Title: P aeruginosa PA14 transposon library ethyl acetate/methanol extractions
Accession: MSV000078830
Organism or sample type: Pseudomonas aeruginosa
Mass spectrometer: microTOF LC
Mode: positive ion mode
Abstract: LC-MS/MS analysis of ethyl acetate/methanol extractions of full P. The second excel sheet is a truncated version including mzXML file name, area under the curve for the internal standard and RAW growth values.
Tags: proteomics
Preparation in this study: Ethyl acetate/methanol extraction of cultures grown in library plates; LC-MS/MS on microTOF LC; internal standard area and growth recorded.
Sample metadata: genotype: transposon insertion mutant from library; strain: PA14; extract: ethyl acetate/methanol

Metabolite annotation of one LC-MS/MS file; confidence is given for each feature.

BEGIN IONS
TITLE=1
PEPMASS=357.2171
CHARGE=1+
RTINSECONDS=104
84.0418 89
86.0946 73 C5H12N+
130.0530 63
147.0763 514 C5H11N2O3+
183.1489 76 C10H19N2O+
188.0635 63
209.0891 79 C5H13N4O5+
227.1027 183 C10H15N2O4+
244.1288 999 C10H18N3O4+
245.1272 81
END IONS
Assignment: Likely formula C16H28N4O5 ([M+H]+, ion C16H29N4O5+). Estimated probability 0.94.
Chance of each structure for C16H28N4O5 [M+H]+: 0.12 Ile-Pro-Gln, CCC(C)C(N)C(=O)N1CCCC1C(=O)NC(CCC(N)=O)C(=O)O; 0.08 Leu-Pro-Gln, CC(C)CC(N)C(=O)N1CCCC1C(=O)NC(CCC(N)=O)C(=O)O; 0.80 none of these

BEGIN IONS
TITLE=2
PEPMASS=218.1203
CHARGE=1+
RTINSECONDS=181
130.0669 118 C9H8N+ (loss of C4H8O2)
144.0443 74 C9H6NO+ (loss of C4H10O)
158.0612 228 C10H8NO+ (loss of C3H8O)
159.0672 999
160.0698 95
162.0603 100
175.0595 170
176.0705 100 C10H10NO2+ (loss of C3H6)
200.1105 78
218.1164 596 precursor
END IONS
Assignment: Likely formula C13H15NO2 ([M+H]+, ion C13H16NO2+). Class: Quinolines and derivatives. Estimated probability 0.96.
Chance of each structure for C13H15NO2 [M+H]+: 0.15 2-butyl-1-hydroxyquinolin-4-one, CCCCc1cc(=O)c2ccccc2n1O; 0.06 CC(C)Cc1cc(=O)c2ccccc2n1O (in silico); 0.79 none of these

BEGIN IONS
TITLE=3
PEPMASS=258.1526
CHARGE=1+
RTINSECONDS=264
146.0603 186 C9H8NO+
147.0683 186
175.0644 699
176.0652 111
186.0547 999 C11H8NO2+ (loss of C5H12)
187.0590 125
188.0705 195 C11H10NO2+ (loss of C5H10)
189.0768 94
202.0834 104
258.1492 657 precursor
END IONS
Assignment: Likely formula C16H19NO2 ([M+H]+, ion C16H20NO2+). Class: Quinolines and derivatives. Estimated probability 0.92.
Chance of each structure for C16H19NO2 [M+H]+: 0.11 CCCCCC=Cc1[nH]c2ccccc2c(=O)c1O (in silico); 0.10 3-[(E)-hept-2-enyl]-1-hydroxyquinolin-4-one, CCCCC=CCc1cn(O)c2ccccc2c1=O; 0.79 none of these

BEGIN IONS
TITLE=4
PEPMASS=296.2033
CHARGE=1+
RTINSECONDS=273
159.0671 999
160.0675 67
172.0767 671 C11H10NO+
173.0818 166
177.0420 80
184.0777 122 C12H10NO+
186.0886 120
198.0932 95 C13H12NO+ (loss of C7H14)
225.1120 69
296.2020 210 precursor
END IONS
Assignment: The ion is C20H26NO+. Estimated probability 0.99.

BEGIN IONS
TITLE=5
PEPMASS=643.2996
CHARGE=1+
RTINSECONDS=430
260.1653 221
261.1544 63
271.1995 63
272.2081 97
274.1843 63
283.2656 66 C18H35O2+
286.1875 95
359.3263 75 C23H44NaO+
413.2534 60
643.2926 999 precursor
END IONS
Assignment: Likely formula C33H50O7P2 ([M+Na]+, ion C33H50NaO7P2+). This ion alone may not settle the call. Estimated probability 0.90.
